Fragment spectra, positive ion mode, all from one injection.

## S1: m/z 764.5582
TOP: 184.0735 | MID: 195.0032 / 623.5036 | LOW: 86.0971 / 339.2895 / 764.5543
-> ether phosphatidylcholine; PC O-36:6; C44H78NO7P; [M+H]+. Sum composition; the individual chains are not resolved. Observed at 489 s. CE 25.
Peak assignments: m/z 86.0971 C5H12N+ | m/z 184.0735 C5H15NO4P+ | m/z 623.5036 C34H72O7P+ | m/z 764.5543 C44H79NO7P+ precursor

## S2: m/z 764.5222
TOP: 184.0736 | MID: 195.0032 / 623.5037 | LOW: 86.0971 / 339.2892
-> The ion is C43H75NO8P+. Observed at 490 s. CE 25.
Peak assignments: m/z 86.0971 C5H12N+ | m/z 184.0736 C5H15NO4P+

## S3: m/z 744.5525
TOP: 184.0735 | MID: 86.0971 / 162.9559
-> The ion is C41H79NO8P+. Likely class: Glycerophospholipids. Observed at 492 s. CE 25.
Peak assignments: m/z 86.0971 C5H12N+ | m/z 184.0735 C5H15NO4P+

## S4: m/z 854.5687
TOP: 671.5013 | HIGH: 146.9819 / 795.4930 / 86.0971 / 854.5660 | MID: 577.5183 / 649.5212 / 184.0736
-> C48H82NNaO8P+; most likely C48H82NO8P as [M+Na]+. No structure assigned. Observed at 492 s. CE 25.
Peak assignments: m/z 86.0971 C5H12N+ | m/z 146.9819 C2H5NaO4P+ | m/z 577.5183 C35H70NaO4+ | m/z 671.5013 C36H73NaO7P+ | m/z 854.5660 C48H82NNaO8P+ precursor

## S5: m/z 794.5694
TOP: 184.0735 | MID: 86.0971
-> The ion is C45H81NO8P+. Likely class: Glycerophospholipids. Observed at 493 s. CE 25.
Peak assignments: m/z 86.0971 C5H12N+ | m/z 184.0735 C5H15NO4P+

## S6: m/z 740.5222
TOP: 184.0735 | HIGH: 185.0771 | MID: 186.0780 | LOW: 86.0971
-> C41H75NO8P+; most likely C41H74NO8P as [M+H]+. No structure assigned. Likely class: Glycerophospholipids. Observed at 493 s. CE 25.
Peak assignments: m/z 86.0971 C5H12N+ | m/z 184.0735 C5H15NO4P+

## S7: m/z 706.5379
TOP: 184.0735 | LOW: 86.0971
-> Lipid PC 30:0 (C38H76NO8P, [M+H]+); chains and positions are not fixed. Observed at 494 s. CE 25.
Peak assignments: m/z 86.0971 C5H12N+ | m/z 184.0735 C5H15NO4P+

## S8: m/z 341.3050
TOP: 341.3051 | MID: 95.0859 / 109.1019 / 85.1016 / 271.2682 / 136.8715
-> The ion is C21H41O3+. Possibly formed in the source. Observed at 495 s. CE 25.
Peak assignments: m/z 85.1016 C6H13+ | m/z 95.0859 C7H11+ | m/z 109.1019 C8H13+ | m/z 341.3051 C21H41O3+ precursor

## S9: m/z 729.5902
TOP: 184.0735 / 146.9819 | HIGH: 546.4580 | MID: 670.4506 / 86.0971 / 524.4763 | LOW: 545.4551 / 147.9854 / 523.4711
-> Lipid SM 36:2;O2 (C41H81N2O6P, [M+H]+); chains and positions are not fixed. Observed at 496 s. CE 25.
Peak assignments: m/z 86.0971 C5H12N+ | m/z 184.0735 C5H15NO4P+

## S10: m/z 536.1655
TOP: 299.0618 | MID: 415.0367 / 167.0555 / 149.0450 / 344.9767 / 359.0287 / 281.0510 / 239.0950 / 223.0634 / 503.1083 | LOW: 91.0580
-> Not annotated. Observed at 500 s. CE 25.

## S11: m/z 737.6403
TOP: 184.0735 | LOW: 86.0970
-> Unassigned. Observed at 503 s. CE 25.

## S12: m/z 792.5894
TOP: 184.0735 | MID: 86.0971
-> Lipid PC O-38:6 (C46H82NO7P, [M+H]+); chains and positions are not fixed. Observed at 504 s. CE 25.
Peak assignments: m/z 86.0971 C5H12N+ | m/z 184.0735 C5H15NO4P+

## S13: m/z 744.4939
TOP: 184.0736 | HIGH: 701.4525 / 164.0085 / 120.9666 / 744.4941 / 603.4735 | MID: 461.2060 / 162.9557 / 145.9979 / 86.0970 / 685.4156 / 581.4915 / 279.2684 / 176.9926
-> The ion is C41H72NNaO7P+. Likely class: Glycerophospholipids. Observed at 504 s. CE 25.
Peak assignments: m/z 86.0970 C5H12N+ | m/z 145.9979 C2H6NNaO3P+ | m/z 164.0085 C2H8NNaO4P+ | m/z 176.9926 C3H7NaO5P+ | m/z 744.4941 C41H72NNaO7P+ precursor

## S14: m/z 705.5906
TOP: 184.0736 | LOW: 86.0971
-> The ion is C39H82N2O6P+. Observed at 514 s. CE 25.
Peak assignments: m/z 86.0971 C5H12N+ | m/z 184.0736 C5H15NO4P+

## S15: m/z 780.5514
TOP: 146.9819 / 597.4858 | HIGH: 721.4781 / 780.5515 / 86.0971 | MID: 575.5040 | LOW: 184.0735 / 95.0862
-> C42H80NNaO8P+; most likely C42H80NO8P as [M+Na]+. No structure assigned. Observed at 518 s. CE 25.
Peak assignments: m/z 86.0971 C5H12N+ | m/z 146.9819 C2H5NaO4P+ | m/z 575.5040 C35H68NaO4+ | m/z 780.5515 C42H80NNaO8P+ precursor

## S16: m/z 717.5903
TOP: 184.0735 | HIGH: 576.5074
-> C40H82N2O6P+; most likely C40H81N2O6P as [M+H]+. No structure assigned. Likely class: Sphingolipids. Observed at 523 s. CE 25.
Peak assignments: m/z 184.0735 C5H15NO4P+

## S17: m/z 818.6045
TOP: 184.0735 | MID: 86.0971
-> Level 3: PC O-40:7 | C48H84NO7P | [M+H]+. Observed at 528 s. CE 25.
Peak assignments: m/z 86.0971 C5H12N+ | m/z 184.0735 C5H15NO4P+

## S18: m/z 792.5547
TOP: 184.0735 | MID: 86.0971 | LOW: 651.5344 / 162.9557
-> Tentative composition C45H79NO8P+. Observed at 528 s. CE 25.
Peak assignments: m/z 86.0971 C5H12N+ | m/z 184.0735 C5H15NO4P+

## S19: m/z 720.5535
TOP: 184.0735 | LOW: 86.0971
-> The ion is C39H79NO8P+. Observed at 529 s. CE 25.
Peak assignments: m/z 184.0735 C5H15NO4P+

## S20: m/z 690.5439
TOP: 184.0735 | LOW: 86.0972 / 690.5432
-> The ion is C38H77NO7P+. Observed at 531 s. CE 25.
Peak assignments: m/z 184.0735 C5H15NO4P+ | m/z 690.5432 C38H77NO7P+ precursor

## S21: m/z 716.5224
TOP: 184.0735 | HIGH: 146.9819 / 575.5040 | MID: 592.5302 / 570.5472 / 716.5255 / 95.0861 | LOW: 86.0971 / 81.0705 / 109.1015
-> The ion is C39H75NO8P+. Likely class: Glycerophospholipids. Observed at 531 s. CE 25.
Peak assignments: m/z 81.0705 C6H9+ | m/z 86.0971 C5H12N+ | m/z 95.0861 C7H11+ | m/z 184.0735 C5H15NO4P+ | m/z 570.5472 C35H72NO4+ | m/z 716.5255 C39H75NO8P+ precursor

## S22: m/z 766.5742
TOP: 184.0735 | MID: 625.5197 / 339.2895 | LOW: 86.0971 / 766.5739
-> The ion is C44H81NO7P+. Likely class: Glycerophospholipids. Observed at 532 s. CE 25.
Peak assignments: m/z 86.0971 C5H12N+ | m/z 184.0735 C5H15NO4P+ | m/z 625.5197 C34H74O7P+ | m/z 766.5739 C44H81NO7P+ precursor

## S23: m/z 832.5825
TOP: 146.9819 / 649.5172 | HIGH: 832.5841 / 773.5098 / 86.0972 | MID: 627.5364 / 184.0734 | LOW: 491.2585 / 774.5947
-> C46H84NNaO8P+; most likely C46H84NO8P as [M+Na]+. No structure assigned. Observed at 540 s. CE 25.
Peak assignments: m/z 86.0972 C5H12N+ | m/z 146.9819 C2H5NaO4P+ | m/z 832.5841 C46H84NNaO8P+ precursor

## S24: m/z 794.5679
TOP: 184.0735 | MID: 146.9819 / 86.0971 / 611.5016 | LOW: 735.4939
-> The ion is C43H82NNaO8P+. Likely class: Glycerophospholipids. Another ion of the same compound would help confirm this. Observed at 550 s. CE 25.
Peak assignments: m/z 86.0971 C5H12N+ | m/z 146.9819 C2H5NaO4P+

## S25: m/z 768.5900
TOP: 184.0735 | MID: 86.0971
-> The ion is C44H83NO7P+. Likely class: Glycerophospholipids. Observed at 551 s. CE 25.
Peak assignments: m/z 86.0971 C5H12N+ | m/z 184.0735 C5H15NO4P+

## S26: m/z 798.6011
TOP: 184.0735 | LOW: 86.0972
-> Tentative composition C45H85NO8P+. Observed at 553 s. CE 25.
Peak assignments: m/z 184.0735 C5H15NO4P+

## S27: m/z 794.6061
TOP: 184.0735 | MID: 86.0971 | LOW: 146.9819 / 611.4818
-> C46H85NO7P+; most likely C46H84NO7P as [M+H]+. No structure assigned. Observed at 554 s. CE 25.
Peak assignments: m/z 86.0971 C5H12N+ | m/z 184.0735 C5H15NO4P+

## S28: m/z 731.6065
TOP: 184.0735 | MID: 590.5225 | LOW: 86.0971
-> The ion is C41H84N2O6P+. Likely class: Sphingolipids. Observed at 558 s. CE 25.
Peak assignments: m/z 86.0971 C5H12N+ | m/z 184.0735 C5H15NO4P+

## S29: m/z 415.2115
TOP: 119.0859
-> The ion is C24H31O6+. Observed at 563 s. CE 25.
Peak assignments: m/z 119.0859 C9H11+
Possible structures (probability): 0.30 Schizandrin, COc1cc2c(c(OC)c1OC)-c1c(cc(OC)c(OC)c1OC)CC(C)(O)C(C)C2 as [M+H-H2O]+ | 0.06 Dimethyldibenzylidene sorbitol, Cc1ccc(C2OC3COC(c4ccc(C)c(C)c4)OC3C(C(O)CO)O2)cc1C as [M+H]+ | 0.03 CCc1ccc(C2OC3COC(c4ccc(CC)cc4)OC3C(C(O)CO)O2)cc1 as [M+H]+ | 0.61 none of these

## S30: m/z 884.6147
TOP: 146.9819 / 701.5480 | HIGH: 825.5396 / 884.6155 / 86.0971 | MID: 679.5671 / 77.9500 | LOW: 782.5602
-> C50H88NNaO8P+; most likely C50H88NO8P as [M+Na]+. No structure assigned. Observed at 565 s. CE 25.
Peak assignments: m/z 86.0971 C5H12N+ | m/z 146.9819 C2H5NaO4P+ | m/z 884.6155 C50H88NNaO8P+ precursor

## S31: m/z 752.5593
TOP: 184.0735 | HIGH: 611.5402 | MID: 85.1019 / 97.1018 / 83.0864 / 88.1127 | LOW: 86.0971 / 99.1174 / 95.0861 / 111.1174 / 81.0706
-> The ion is C43H79NO7P+. Observed at 571 s. CE 25.
Peak assignments: m/z 83.0864 C6H11+ | m/z 85.1019 C6H13+ | m/z 86.0971 C5H12N+ | m/z 88.1127 C5H14N+ | m/z 97.1018 C7H13+ | m/z 184.0735 C5H15NO4P+

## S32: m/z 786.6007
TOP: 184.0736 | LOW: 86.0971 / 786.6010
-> The ion is C44H85NO8P+. Observed at 576 s. CE 25.
Peak assignments: m/z 86.0971 C5H12N+ | m/z 184.0736 C5H15NO4P+ | m/z 786.6010 C44H85NO8P+ precursor

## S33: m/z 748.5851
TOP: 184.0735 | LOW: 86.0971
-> PC 33:0, C41H82NO8P, [M+H]+; phosphatidylcholine by its class-specific fragments. Observed at 583 s. CE 25.
Peak assignments: m/z 184.0735 C5H15NO4P+

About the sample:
Organism: Homo sapiens
Instrument: Thermo Q Exactive Orbitrap
This injection: blank injection
Run details: genotype: control shRNA (shNC); medium: DMEM with 10% fetal bovine serum; material: renal cancer cells; strain: RCC4; method: positive ion mode; extract: methanol-chloroform lipid extraction
Title: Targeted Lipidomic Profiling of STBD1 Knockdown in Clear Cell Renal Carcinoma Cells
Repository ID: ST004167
